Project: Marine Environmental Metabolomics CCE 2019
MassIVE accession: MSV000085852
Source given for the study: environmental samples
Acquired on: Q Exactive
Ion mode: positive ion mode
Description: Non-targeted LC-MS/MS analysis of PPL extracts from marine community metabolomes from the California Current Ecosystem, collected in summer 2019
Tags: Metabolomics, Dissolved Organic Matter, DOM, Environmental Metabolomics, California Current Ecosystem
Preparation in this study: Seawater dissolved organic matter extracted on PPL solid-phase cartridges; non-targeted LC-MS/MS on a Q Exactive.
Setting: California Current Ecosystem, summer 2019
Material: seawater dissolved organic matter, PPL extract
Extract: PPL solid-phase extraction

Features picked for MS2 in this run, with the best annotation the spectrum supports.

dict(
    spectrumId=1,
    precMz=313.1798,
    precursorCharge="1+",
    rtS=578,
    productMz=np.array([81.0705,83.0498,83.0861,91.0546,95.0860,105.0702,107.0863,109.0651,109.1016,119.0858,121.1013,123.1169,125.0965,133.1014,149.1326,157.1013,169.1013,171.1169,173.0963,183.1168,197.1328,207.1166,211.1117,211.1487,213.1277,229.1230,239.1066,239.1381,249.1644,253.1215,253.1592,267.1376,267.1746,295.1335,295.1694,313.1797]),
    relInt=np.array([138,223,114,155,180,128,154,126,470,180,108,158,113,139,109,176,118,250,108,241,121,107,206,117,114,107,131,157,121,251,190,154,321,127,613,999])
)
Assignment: Composition C20H25O3+; not identified further. (p = 0.99).
Peaks:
  81.0705 = C6H9+
  83.0498 = C5H7O+
  83.0861 = C6H11+
  91.0546 = C7H7+
  95.0860 = C7H11+
  105.0702 = C8H9+
  107.0863 = C8H11+
  109.0651 = C7H9O+
  109.1016 = C8H13+
  119.0858 = C9H11+
  121.1013 = C9H13+
  123.1169 = C9H15+
  125.0965 = C8H13O+
  133.1014 = C10H13+
  149.1326 = C11H17+
  169.1013 = C13H13+
  171.1169 = C13H15+
  183.1168 = C14H15+
  197.1328 = C15H17+
  211.1117 = C15H15O+
  211.1487 = C16H19+
  213.1277 = C15H17O+
  229.1230 = C15H17O2+ (C5H8O lost)
  239.1066 = C16H15O2+ (C4H10O lost)
  249.1644 = C19H21+ (CH2O2 + H2O lost)
  253.1592 = C18H21O+ (C2H4O2 lost)
  267.1746 = C19H23O+ (CH2O2 lost)
  295.1694 = C20H23O2+ (H2O lost)
  313.1797 = precursor

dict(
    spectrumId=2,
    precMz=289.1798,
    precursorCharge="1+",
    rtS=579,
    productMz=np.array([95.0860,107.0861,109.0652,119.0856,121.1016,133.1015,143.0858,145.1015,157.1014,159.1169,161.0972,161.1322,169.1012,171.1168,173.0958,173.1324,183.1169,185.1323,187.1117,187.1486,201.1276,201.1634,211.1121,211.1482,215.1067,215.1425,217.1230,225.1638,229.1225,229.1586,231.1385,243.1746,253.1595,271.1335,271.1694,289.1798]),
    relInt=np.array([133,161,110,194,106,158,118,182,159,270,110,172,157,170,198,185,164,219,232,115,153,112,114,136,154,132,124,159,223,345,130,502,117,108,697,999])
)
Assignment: Composition C18H25O3+; not identified further. (p = 0.97).
Peaks:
  95.0860 = C7H11+
  107.0861 = C8H11+
  109.0652 = C7H9O+
  119.0856 = C9H11+
  121.1016 = C9H13+
  133.1015 = C10H13+
  143.0858 = C11H11+
  159.1169 = C12H15+
  161.0972 = C11H13O+
  161.1322 = C12H17+
  169.1012 = C13H13+
  171.1168 = C13H15+
  173.1324 = C13H17+
  183.1169 = C14H15+
  185.1323 = C14H17+
  187.1117 = C13H15O+
  187.1486 = C14H19+
  201.1276 = C14H17O+ (C4H8O2 lost)
  211.1121 = C15H15O+ (C3H10O2 lost)
  211.1482 = C16H19+ (C2H6O3 lost)
  215.1067 = C14H15O2+ (C4H10O lost)
  217.1230 = C14H17O2+ (C4H8O lost)
  225.1638 = C17H21+ (CH2O2 + H2O lost)
  229.1225 = C15H17O2+ (C3H8O lost)
  229.1586 = C16H21O+ (C2H4O2 lost)
  231.1385 = C15H19O2+ (C3H6O lost)
  243.1746 = C17H23O+ (CH2O2 lost)
  253.1595 = C18H21O+ (2 H2O lost)
  271.1694 = C18H23O2+ (H2O lost)
  289.1798 = precursor

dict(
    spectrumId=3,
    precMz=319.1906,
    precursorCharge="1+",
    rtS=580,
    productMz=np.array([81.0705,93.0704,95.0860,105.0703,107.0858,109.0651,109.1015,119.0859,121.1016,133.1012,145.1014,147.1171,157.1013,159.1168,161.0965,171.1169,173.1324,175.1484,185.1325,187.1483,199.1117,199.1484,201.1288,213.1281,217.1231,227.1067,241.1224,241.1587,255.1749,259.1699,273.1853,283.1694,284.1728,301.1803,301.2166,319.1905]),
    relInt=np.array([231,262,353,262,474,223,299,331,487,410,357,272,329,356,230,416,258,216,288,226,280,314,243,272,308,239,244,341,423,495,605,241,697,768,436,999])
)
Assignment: Composition C19H27O4+; not identified further. (p = 0.99).
Peaks:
  81.0705 = C6H9+
  93.0704 = C7H9+
  95.0860 = C7H11+
  105.0703 = C8H9+
  107.0858 = C8H11+
  109.0651 = C7H9O+
  109.1015 = C8H13+
  119.0859 = C9H11+
  121.1016 = C9H13+
  133.1012 = C10H13+
  147.1171 = C11H15+
  159.1168 = C12H15+
  161.0965 = C11H13O+
  171.1169 = C13H15+
  173.1324 = C13H17+
  175.1484 = C13H19+
  185.1325 = C14H17+
  187.1483 = C14H19+
  199.1117 = C14H15O+
  199.1484 = C15H19+
  201.1288 = C14H17O+
  213.1281 = C15H17O+
  217.1231 = C14H17O2+
  241.1224 = C16H17O2+ (C3H10O2 lost)
  241.1587 = C17H21O+ (C2H6O3 lost)
  255.1749 = C18H23O+ (CH2O2 + H2O lost)
  259.1699 = C17H23O2+ (C2H4O2 lost)
  273.1853 = C18H25O2+ (CH2O2 lost)
  283.1694 = C19H23O2+ (2 H2O lost)
  301.1803 = C19H25O3+ (H2O lost)
  319.1905 = precursor

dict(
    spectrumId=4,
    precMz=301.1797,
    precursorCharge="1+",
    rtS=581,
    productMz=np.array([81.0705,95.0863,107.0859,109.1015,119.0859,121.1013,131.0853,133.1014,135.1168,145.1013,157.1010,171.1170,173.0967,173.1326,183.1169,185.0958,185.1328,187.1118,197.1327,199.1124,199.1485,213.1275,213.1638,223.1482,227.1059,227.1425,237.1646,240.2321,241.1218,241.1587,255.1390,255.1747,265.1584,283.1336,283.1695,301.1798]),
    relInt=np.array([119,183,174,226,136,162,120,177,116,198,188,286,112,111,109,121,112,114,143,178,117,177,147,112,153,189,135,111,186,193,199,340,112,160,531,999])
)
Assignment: Composition C19H25O3+; not identified further. (p = 0.98).
Peaks:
  81.0705 = C6H9+
  95.0863 = C7H11+
  107.0859 = C8H11+
  109.1015 = C8H13+
  119.0859 = C9H11+
  121.1013 = C9H13+
  131.0853 = C10H11+
  133.1014 = C10H13+
  135.1168 = C10H15+
  171.1170 = C13H15+
  173.1326 = C13H17+
  183.1169 = C14H15+
  185.0958 = C13H13O+
  185.1328 = C14H17+
  187.1118 = C13H15O+
  197.1327 = C15H17+
  199.1124 = C14H15O+
  199.1485 = C15H19+
  213.1275 = C15H17O+ (C4H8O2 lost)
  213.1638 = C16H21+ (C3H4O3 lost)
  223.1482 = C17H19+ (C2H6O3 lost)
  237.1646 = C18H21+ (CH2O2 + H2O lost)
  241.1587 = C17H21O+ (C2H4O2 lost)
  255.1390 = C17H19O2+ (C2H6O lost)
  255.1747 = C18H23O+ (CH2O2 lost)
  283.1695 = C19H23O2+ (H2O lost)
  301.1798 = precursor

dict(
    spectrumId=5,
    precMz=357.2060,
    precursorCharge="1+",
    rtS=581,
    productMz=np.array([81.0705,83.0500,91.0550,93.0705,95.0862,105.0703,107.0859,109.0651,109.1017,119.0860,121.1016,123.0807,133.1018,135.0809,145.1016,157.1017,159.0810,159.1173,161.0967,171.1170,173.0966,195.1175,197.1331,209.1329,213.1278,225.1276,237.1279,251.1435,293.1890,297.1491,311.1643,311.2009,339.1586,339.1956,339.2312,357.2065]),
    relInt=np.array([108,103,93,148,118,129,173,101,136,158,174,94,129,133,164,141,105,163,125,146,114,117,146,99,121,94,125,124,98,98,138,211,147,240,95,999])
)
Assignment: Composition C22H29O4+; not identified further. (p = 1.00).
Peaks:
  81.0705 = C6H9+
  83.0500 = C5H7O+
  91.0550 = C7H7+
  93.0705 = C7H9+
  95.0862 = C7H11+
  105.0703 = C8H9+
  107.0859 = C8H11+
  109.0651 = C7H9O+
  109.1017 = C8H13+
  119.0860 = C9H11+
  121.1016 = C9H13+
  123.0807 = C8H11O+
  133.1018 = C10H13+
  135.0809 = C9H11O+
  159.0810 = C11H11O+
  159.1173 = C12H15+
  161.0967 = C11H13O+
  171.1170 = C13H15+
  195.1175 = C15H15+
  197.1331 = C15H17+
  209.1329 = C16H17+
  213.1278 = C15H17O+
  225.1276 = C16H17O+
  237.1279 = C17H17O+
  251.1435 = C18H19O+
  297.1491 = C19H21O3+ (C3H8O lost)
  311.1643 = C20H23O3+ (C2H6O lost)
  311.2009 = C21H27O2+ (CH2O2 lost)
  339.1956 = C22H27O3+ (H2O lost)
  357.2065 = precursor

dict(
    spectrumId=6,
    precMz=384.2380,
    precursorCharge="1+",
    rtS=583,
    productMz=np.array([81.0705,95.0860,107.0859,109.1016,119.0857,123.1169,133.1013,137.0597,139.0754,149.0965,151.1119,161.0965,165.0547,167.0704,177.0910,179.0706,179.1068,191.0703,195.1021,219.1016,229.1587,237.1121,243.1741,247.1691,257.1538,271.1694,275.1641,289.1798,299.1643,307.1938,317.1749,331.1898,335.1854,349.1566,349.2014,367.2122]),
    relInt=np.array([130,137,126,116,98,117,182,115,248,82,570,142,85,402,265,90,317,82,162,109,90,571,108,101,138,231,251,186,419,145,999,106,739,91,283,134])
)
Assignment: C20H34NO6+; most likely C20H30O6 as [M+NH4]+. No structure assigned. (p = 1.00).
Peaks:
  81.0705 = C6H9+
  95.0860 = C7H11+
  107.0859 = C8H11+
  109.1016 = C8H13+
  119.0857 = C9H11+
  123.1169 = C9H15+
  133.1013 = C10H13+
  137.0597 = C8H9O2+
  139.0754 = C8H11O2+
  149.0965 = C10H13O+
  151.1119 = C10H15O+
  161.0965 = C11H13O+
  165.0547 = C9H9O3+
  167.0704 = C9H11O3+
  177.0910 = C11H13O2+
  179.0706 = C10H11O3+
  179.1068 = C11H15O2+
  191.0703 = C11H11O3+
  195.1021 = C11H15O3+
  237.1121 = C13H17O4+
  257.1538 = C17H21O2+
  271.1694 = C18H23O2+
  299.1643 = C19H23O3+ (CH11NO3 lost)
  317.1749 = C19H25O4+ (CH9NO2 lost)
  335.1854 = C19H27O5+ (CH7NO lost)
  349.2014 = C20H29O5+ (H2O + NH3 lost)
  367.2122 = C20H31O6+ (NH3 lost)

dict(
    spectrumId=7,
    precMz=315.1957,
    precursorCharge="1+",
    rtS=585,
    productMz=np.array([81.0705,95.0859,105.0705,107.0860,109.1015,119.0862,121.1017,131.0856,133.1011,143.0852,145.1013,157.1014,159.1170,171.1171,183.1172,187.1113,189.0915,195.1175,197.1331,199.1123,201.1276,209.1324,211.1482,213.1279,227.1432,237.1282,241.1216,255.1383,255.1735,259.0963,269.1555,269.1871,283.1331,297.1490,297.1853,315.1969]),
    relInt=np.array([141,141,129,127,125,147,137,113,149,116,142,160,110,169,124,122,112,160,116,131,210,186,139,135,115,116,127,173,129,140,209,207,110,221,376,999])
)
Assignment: Composition C20H27O3+; not identified further. (p = 1.00).
Peaks:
  81.0705 = C6H9+
  95.0859 = C7H11+
  105.0705 = C8H9+
  107.0860 = C8H11+
  109.1015 = C8H13+
  119.0862 = C9H11+
  121.1017 = C9H13+
  131.0856 = C10H11+
  133.1011 = C10H13+
  143.0852 = C11H11+
  159.1170 = C12H15+
  171.1171 = C13H15+
  183.1172 = C14H15+
  189.0915 = C12H13O2+
  195.1175 = C15H15+
  197.1331 = C15H17+
  199.1123 = C14H15O+
  201.1276 = C14H17O+
  209.1324 = C16H17+
  211.1482 = C16H19+
  213.1279 = C15H17O+
  227.1432 = C16H19O+ (C4H8O2 lost)
  237.1282 = C17H17O+ (C3H10O2 lost)
  255.1383 = C17H19O2+ (C3H8O lost)
  269.1555 = C18H21O2+ (C2H6O lost)
  297.1853 = C20H25O2+ (H2O lost)
  315.1969 = precursor

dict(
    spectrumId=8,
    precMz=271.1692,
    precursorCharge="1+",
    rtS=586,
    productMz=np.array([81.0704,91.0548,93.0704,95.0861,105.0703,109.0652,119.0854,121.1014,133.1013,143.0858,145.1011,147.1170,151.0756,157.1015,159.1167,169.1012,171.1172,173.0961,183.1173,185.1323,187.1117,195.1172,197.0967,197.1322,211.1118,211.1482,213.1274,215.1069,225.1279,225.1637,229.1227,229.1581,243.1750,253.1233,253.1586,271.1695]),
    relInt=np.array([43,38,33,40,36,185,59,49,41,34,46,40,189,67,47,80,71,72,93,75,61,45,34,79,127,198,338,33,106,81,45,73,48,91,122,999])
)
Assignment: Composition C18H23O2+; not identified further. (p = 1.00).
Peaks:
  81.0704 = C6H9+
  91.0548 = C7H7+
  93.0704 = C7H9+
  95.0861 = C7H11+
  105.0703 = C8H9+
  109.0652 = C7H9O+
  119.0854 = C9H11+
  121.1014 = C9H13+
  133.1013 = C10H13+
  143.0858 = C11H11+
  147.1170 = C11H15+
  151.0756 = C9H11O2+
  159.1167 = C12H15+
  169.1012 = C13H13+
  171.1172 = C13H15+
  183.1173 = C14H15+ (C4H8O2 lost)
  185.1323 = C14H17+ (C4H6O2 lost)
  187.1117 = C13H15O+ (C5H8O lost)
  195.1172 = C15H15+ (C3H8O2 lost)
  197.0967 = C14H13O+ (C4H10O lost)
  197.1322 = C15H17+ (C3H6O2 lost)
  211.1118 = C15H15O+ (C3H8O lost)
  211.1482 = C16H19+ (C2H4O2 lost)
  213.1274 = C15H17O+ (C3H6O lost)
  215.1069 = C14H15O2+ (C4H8 lost)
  225.1279 = C16H17O+ (C2H6O lost)
  225.1637 = C17H21+ (CH2O2 lost)
  229.1227 = C15H17O2+ (C3H6 lost)
  243.1750 = C17H23O+ (CO lost)
  271.1695 = precursor

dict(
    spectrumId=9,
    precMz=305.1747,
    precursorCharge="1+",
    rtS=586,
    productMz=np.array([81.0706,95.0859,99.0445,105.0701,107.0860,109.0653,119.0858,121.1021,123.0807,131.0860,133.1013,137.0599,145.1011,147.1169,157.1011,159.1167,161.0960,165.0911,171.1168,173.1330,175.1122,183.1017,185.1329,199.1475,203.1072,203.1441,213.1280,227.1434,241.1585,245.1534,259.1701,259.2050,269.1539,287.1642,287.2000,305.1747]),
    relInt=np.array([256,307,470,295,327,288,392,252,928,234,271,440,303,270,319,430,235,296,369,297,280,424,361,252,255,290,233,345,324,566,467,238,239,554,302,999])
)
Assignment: Composition C18H25O4+; not identified further. (p = 1.00).
Peaks:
  81.0706 = C6H9+
  95.0859 = C7H11+
  99.0445 = C5H7O2+
  105.0701 = C8H9+
  107.0860 = C8H11+
  109.0653 = C7H9O+
  119.0858 = C9H11+
  121.1021 = C9H13+
  123.0807 = C8H11O+
  131.0860 = C10H11+
  133.1013 = C10H13+
  137.0599 = C8H9O2+
  147.1169 = C11H15+
  159.1167 = C12H15+
  161.0960 = C11H13O+
  165.0911 = C10H13O2+
  171.1168 = C13H15+
  173.1330 = C13H17+
  175.1122 = C12H15O+
  183.1017 = C10H15O3+
  185.1329 = C14H17+
  203.1072 = C13H15O2+
  203.1441 = C14H19O+
  213.1280 = C15H17O+ (C3H8O3 lost)
  227.1434 = C16H19O+ (C2H6O3 lost)
  259.1701 = C17H23O2+ (CH2O2 lost)
  269.1539 = C18H21O2+ (2 H2O lost)
  287.1642 = C18H23O3+ (H2O lost)
  305.1747 = precursor

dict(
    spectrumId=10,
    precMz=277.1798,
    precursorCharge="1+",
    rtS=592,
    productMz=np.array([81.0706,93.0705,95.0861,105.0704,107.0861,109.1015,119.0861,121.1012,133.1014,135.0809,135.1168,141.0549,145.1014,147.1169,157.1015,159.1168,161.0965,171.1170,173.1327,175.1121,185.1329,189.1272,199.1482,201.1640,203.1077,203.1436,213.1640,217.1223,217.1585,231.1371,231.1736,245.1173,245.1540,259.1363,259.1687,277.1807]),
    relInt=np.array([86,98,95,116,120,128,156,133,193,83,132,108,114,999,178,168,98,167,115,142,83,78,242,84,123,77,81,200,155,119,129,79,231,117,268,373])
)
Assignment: Composition C17H25O3+; not identified further. (p = 1.00).
Peaks:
  81.0706 = C6H9+
  93.0705 = C7H9+
  95.0861 = C7H11+
  105.0704 = C8H9+
  107.0861 = C8H11+
  109.1015 = C8H13+
  119.0861 = C9H11+
  121.1012 = C9H13+
  133.1014 = C10H13+
  135.0809 = C9H11O+
  135.1168 = C10H15+
  141.0549 = C7H9O3+
  147.1169 = C11H15+
  159.1168 = C12H15+
  161.0965 = C11H13O+
  171.1170 = C13H15+
  173.1327 = C13H17+
  175.1121 = C12H15O+
  185.1329 = C14H17+ (C3H8O3 lost)
  189.1272 = C13H17O+ (C4H8O2 lost)
  199.1482 = C15H19+ (C2H6O3 lost)
  201.1640 = C15H21+ (C2H4O3 lost)
  203.1077 = C13H15O2+ (C4H10O lost)
  203.1436 = C14H19O+ (C3H6O2 lost)
  213.1640 = C16H21+ (CH2O2 + H2O lost)
  217.1223 = C14H17O2+ (C3H8O lost)
  245.1540 = C16H21O2+ (CH4O lost)
  277.1807 = precursor

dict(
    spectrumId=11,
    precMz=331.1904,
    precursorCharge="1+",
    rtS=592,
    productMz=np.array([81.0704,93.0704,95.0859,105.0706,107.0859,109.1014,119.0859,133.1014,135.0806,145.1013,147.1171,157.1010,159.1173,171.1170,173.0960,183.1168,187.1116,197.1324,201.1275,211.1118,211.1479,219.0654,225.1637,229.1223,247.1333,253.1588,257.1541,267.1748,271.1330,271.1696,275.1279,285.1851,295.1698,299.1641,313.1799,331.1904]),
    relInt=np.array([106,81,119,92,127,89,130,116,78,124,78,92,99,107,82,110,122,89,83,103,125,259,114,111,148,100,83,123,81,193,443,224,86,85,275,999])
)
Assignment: Composition C20H27O4+; not identified further. (p = 1.00).
Peaks:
  81.0704 = C6H9+
  93.0704 = C7H9+
  95.0859 = C7H11+
  105.0706 = C8H9+
  107.0859 = C8H11+
  109.1014 = C8H13+
  119.0859 = C9H11+
  133.1014 = C10H13+
  135.0806 = C9H11O+
  147.1171 = C11H15+
  159.1173 = C12H15+
  171.1170 = C13H15+
  183.1168 = C14H15+
  187.1116 = C13H15O+
  197.1324 = C15H17+
  201.1275 = C14H17O+
  211.1118 = C15H15O+
  219.0654 = C12H11O4+
  225.1637 = C17H21+
  229.1223 = C15H17O2+
  247.1333 = C15H19O3+ (C5H8O lost)
  253.1588 = C18H21O+ (C2H6O3 lost)
  257.1541 = C17H21O2+ (C3H6O2 lost)
  267.1748 = C19H23O+ (CH2O2 + H2O lost)
  271.1330 = C17H19O3+ (C3H8O lost)
  271.1696 = C18H23O2+ (C2H4O2 lost)
  275.1279 = C16H19O4+ (C4H8 lost)
  285.1851 = C19H25O2+ (CH2O2 lost)
  295.1698 = C20H23O2+ (2 H2O lost)
  313.1799 = C20H25O3+ (H2O lost)
  331.1904 = precursor

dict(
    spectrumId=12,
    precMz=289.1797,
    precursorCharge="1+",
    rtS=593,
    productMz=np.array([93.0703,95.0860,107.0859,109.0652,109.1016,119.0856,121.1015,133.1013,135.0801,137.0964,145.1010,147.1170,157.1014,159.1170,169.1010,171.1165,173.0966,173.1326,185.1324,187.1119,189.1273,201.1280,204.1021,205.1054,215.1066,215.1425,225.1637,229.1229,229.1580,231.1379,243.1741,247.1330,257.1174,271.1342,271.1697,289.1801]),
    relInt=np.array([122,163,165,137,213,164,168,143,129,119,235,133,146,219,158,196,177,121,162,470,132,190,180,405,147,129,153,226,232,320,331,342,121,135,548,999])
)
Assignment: Composition C18H25O3+; not identified further. (p = 0.98).
Peaks:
  93.0703 = C7H9+
  95.0860 = C7H11+
  107.0859 = C8H11+
  109.0652 = C7H9O+
  109.1016 = C8H13+
  119.0856 = C9H11+
  121.1015 = C9H13+
  133.1013 = C10H13+
  135.0801 = C9H11O+
  137.0964 = C9H13O+
  147.1170 = C11H15+
  159.1170 = C12H15+
  169.1010 = C13H13+
  171.1165 = C13H15+
  173.1326 = C13H17+
  185.1324 = C14H17+
  187.1119 = C13H15O+
  189.1273 = C13H17O+
  201.1280 = C14H17O+ (C4H8O2 lost)
  215.1066 = C14H15O2+ (C4H10O lost)
  225.1637 = C17H21+ (CH2O2 + H2O lost)
  229.1229 = C15H17O2+ (C3H8O lost)
  231.1379 = C15H19O2+ (C3H6O lost)
  247.1330 = C15H19O3+ (C3H6 lost)
  271.1697 = C18H23O2+ (H2O lost)
  289.1801 = precursor

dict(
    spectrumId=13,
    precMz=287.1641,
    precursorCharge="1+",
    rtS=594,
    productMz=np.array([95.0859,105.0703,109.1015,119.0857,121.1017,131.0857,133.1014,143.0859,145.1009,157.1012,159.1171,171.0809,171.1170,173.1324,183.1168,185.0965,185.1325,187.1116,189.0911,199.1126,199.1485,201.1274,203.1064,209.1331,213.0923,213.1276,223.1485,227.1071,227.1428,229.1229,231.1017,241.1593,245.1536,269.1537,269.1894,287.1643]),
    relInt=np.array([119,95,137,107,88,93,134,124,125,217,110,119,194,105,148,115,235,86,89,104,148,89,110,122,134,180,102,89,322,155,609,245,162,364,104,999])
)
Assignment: Composition C18H23O3+; not identified further. (p = 1.00).
Peaks:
  95.0859 = C7H11+
  105.0703 = C8H9+
  109.1015 = C8H13+
  119.0857 = C9H11+
  121.1017 = C9H13+
  131.0857 = C10H11+
  133.1014 = C10H13+
  143.0859 = C11H11+
  159.1171 = C12H15+
  171.0809 = C12H11O+
  171.1170 = C13H15+
  173.1324 = C13H17+
  183.1168 = C14H15+
  185.0965 = C13H13O+
  185.1325 = C14H17+
  187.1116 = C13H15O+
  189.0911 = C12H13O2+ (C6H10O lost)
  199.1126 = C14H15O+ (C4H8O2 lost)
  199.1485 = C15H19+ (C3H4O3 lost)
  201.1274 = C14H17O+ (C4H6O2 lost)
  209.1331 = C16H17+ (C2H6O3 lost)
  213.0923 = C14H13O2+ (C4H10O lost)
  213.1276 = C15H17O+ (C3H6O2 lost)
  223.1485 = C17H19+ (CH2O2 + H2O lost)
  227.1071 = C15H15O2+ (C3H8O lost)
  229.1229 = C15H17O2+ (C3H6O lost)
  231.1017 = C14H15O3+ (C4H8 lost)
  241.1593 = C17H21O+ (CH2O2 lost)
  245.1536 = C16H21O2+ (C2H2O lost)
  269.1537 = C18H21O2+ (H2O lost)
  287.1643 = precursor

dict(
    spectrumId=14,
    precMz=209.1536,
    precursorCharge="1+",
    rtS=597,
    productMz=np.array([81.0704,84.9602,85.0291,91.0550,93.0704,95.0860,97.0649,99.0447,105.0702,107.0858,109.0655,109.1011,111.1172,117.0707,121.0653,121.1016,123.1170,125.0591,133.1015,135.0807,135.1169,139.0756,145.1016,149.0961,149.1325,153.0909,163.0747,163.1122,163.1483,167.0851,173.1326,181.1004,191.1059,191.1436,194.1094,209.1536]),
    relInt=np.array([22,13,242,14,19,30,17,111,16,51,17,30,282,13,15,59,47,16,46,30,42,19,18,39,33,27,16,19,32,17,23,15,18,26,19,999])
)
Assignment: Composition C13H21O2+; not identified further. (p = 1.00).
Peaks:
  81.0704 = C6H9+
  85.0291 = C4H5O2+
  91.0550 = C7H7+
  93.0704 = C7H9+
  95.0860 = C7H11+
  97.0649 = C6H9O+
  99.0447 = C5H7O2+
  105.0702 = C8H9+
  107.0858 = C8H11+
  109.0655 = C7H9O+
  109.1011 = C8H13+
  111.1172 = C8H15+ (C5H6O2 lost)
  121.0653 = C8H9O+ (C5H12O lost)
  121.1016 = C9H13+ (C4H8O2 lost)
  123.1170 = C9H15+ (C4H6O2 lost)
  133.1015 = C10H13+ (C3H8O2 lost)
  135.0807 = C9H11O+ (C4H10O lost)
  135.1169 = C10H15+ (C3H6O2 lost)
  139.0756 = C8H11O2+ (C5H10 lost)
  149.0961 = C10H13O+ (C3H8O lost)
  149.1325 = C11H17+ (C2H4O2 lost)
  153.0909 = C9H13O2+ (C4H8 lost)
  163.1122 = C11H15O+ (C2H6O lost)
  163.1483 = C12H19+ (CH2O2 lost)
  173.1326 = C13H17+ (2 H2O lost)
  191.1436 = C13H19O+ (H2O lost)
  209.1536 = precursor

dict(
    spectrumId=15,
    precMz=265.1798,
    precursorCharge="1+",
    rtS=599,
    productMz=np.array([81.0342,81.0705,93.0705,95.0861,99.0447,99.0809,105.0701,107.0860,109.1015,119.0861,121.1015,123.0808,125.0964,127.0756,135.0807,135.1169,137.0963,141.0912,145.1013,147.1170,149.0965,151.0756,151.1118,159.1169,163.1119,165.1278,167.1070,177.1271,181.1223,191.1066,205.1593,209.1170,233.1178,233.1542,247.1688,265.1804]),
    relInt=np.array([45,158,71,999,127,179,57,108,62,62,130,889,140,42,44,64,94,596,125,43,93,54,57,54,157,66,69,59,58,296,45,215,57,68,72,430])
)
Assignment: Composition C16H25O3+; not identified further. (p = 1.00).
Peaks:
  81.0342 = C5H5O+
  81.0705 = C6H9+
  93.0705 = C7H9+
  95.0861 = C7H11+
  99.0447 = C5H7O2+
  99.0809 = C6H11O+
  105.0701 = C8H9+
  107.0860 = C8H11+
  109.1015 = C8H13+
  119.0861 = C9H11+
  121.1015 = C9H13+
  123.0808 = C8H11O+
  125.0964 = C8H13O+
  127.0756 = C7H11O2+
  135.0807 = C9H11O+
  135.1169 = C10H15+
  137.0963 = C9H13O+
  141.0912 = C8H13O2+
  147.1170 = C11H15+
  149.0965 = C10H13O+
  151.0756 = C9H11O2+
  151.1118 = C10H15O+
  159.1169 = C12H15+
  163.1119 = C11H15O+
  165.1278 = C11H17O+
  167.1070 = C10H15O2+ (C6H10O lost)
  177.1271 = C12H17O+ (C4H8O2 lost)
  181.1223 = C11H17O2+ (C5H8O lost)
  191.1066 = C12H15O2+ (C4H10O lost)
  205.1593 = C14H21O+ (C2H4O2 lost)
  233.1542 = C15H21O2+ (CH4O lost)
  265.1804 = precursor

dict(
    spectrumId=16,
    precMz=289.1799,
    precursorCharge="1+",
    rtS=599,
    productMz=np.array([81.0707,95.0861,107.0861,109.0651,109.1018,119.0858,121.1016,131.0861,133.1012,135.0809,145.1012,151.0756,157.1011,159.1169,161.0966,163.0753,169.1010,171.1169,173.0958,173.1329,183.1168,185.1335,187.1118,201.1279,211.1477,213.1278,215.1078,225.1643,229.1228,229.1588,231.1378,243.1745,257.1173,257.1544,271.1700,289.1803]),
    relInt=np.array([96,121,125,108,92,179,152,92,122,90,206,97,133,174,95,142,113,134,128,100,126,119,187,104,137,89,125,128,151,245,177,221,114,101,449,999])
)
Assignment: Composition C18H25O3+; not identified further. (p = 0.97).
Peaks:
  81.0707 = C6H9+
  95.0861 = C7H11+
  107.0861 = C8H11+
  109.0651 = C7H9O+
  109.1018 = C8H13+
  119.0858 = C9H11+
  121.1016 = C9H13+
  131.0861 = C10H11+
  133.1012 = C10H13+
  135.0809 = C9H11O+
  151.0756 = C9H11O2+
  159.1169 = C12H15+
  161.0966 = C11H13O+
  163.0753 = C10H11O2+
  169.1010 = C13H13+
  171.1169 = C13H15+
  173.1329 = C13H17+
  183.1168 = C14H15+
  185.1335 = C14H17+
  187.1118 = C13H15O+
  201.1279 = C14H17O+ (C4H8O2 lost)
  213.1278 = C15H17O+ (C3H8O2 lost)
  215.1078 = C14H15O2+ (C4H10O lost)
  225.1643 = C17H21+ (CH2O2 + H2O lost)
  229.1228 = C15H17O2+ (C3H8O lost)
  229.1588 = C16H21O+ (C2H4O2 lost)
  243.1745 = C17H23O+ (CH2O2 lost)
  257.1544 = C17H21O2+ (CH4O lost)
  271.1700 = C18H23O2+ (H2O lost)
  289.1803 = precursor
Possible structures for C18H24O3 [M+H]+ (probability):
  CC(=O)C=CC=C(C)C=CC1=C(C)C(=O)C(O)CC1(C)C 0.15
  other 0.85

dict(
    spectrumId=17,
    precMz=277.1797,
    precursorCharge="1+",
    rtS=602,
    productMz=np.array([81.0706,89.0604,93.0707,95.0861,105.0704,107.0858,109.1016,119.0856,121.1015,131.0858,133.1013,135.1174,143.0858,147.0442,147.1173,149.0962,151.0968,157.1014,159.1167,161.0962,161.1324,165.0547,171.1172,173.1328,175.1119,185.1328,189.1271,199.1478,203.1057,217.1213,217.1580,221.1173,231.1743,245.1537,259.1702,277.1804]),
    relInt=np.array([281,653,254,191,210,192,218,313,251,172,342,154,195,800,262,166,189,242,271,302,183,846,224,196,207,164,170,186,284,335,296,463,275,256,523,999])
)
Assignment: Composition C17H25O3+; not identified further. (p = 1.00).
Peaks:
  81.0706 = C6H9+
  93.0707 = C7H9+
  95.0861 = C7H11+
  105.0704 = C8H9+
  107.0858 = C8H11+
  109.1016 = C8H13+
  119.0856 = C9H11+
  121.1015 = C9H13+
  131.0858 = C10H11+
  133.1013 = C10H13+
  135.1174 = C10H15+
  143.0858 = C11H11+
  147.0442 = C9H7O2+
  147.1173 = C11H15+
  149.0962 = C10H13O+
  159.1167 = C12H15+
  161.0962 = C11H13O+
  161.1324 = C12H17+
  165.0547 = C9H9O3+
  171.1172 = C13H15+
  173.1328 = C13H17+
  175.1119 = C12H15O+
  185.1328 = C14H17+ (C3H8O3 lost)
  221.1173 = C13H17O3+ (C4H8 lost)
  231.1743 = C16H23O+ (CH2O2 lost)
  245.1537 = C16H21O2+ (CH4O lost)
  259.1702 = C17H23O2+ (H2O lost)
  277.1804 = precursor

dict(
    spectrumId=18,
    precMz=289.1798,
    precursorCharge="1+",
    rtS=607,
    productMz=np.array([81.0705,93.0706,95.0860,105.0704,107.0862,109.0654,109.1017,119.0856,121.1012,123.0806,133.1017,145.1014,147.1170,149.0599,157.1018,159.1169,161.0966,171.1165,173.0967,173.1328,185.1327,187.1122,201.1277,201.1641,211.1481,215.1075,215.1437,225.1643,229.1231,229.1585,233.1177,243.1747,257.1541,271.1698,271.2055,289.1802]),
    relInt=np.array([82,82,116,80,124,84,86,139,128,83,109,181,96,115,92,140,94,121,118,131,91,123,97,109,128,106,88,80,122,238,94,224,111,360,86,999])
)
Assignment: Composition C18H25O3+; not identified further. (p = 1.00).
Peaks:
  81.0705 = C6H9+
  93.0706 = C7H9+
  95.0860 = C7H11+
  105.0704 = C8H9+
  107.0862 = C8H11+
  109.0654 = C7H9O+
  109.1017 = C8H13+
  119.0856 = C9H11+
  121.1012 = C9H13+
  123.0806 = C8H11O+
  133.1017 = C10H13+
  147.1170 = C11H15+
  149.0599 = C9H9O2+
  159.1169 = C12H15+
  161.0966 = C11H13O+
  171.1165 = C13H15+
  173.1328 = C13H17+
  185.1327 = C14H17+
  187.1122 = C13H15O+
  201.1277 = C14H17O+ (C4H8O2 lost)
  201.1641 = C15H21+ (C3H4O3 lost)
  211.1481 = C16H19+ (C2H6O3 lost)
  215.1075 = C14H15O2+ (C4H10O lost)
  215.1437 = C15H19O+ (C3H6O2 lost)
  225.1643 = C17H21+ (CH2O2 + H2O lost)
  229.1231 = C15H17O2+ (C3H8O lost)
  233.1177 = C14H17O3+ (C4H8 lost)
  243.1747 = C17H23O+ (CH2O2 lost)
  257.1541 = C17H21O2+ (CH4O lost)
  271.1698 = C18H23O2+ (H2O lost)
  289.1802 = precursor
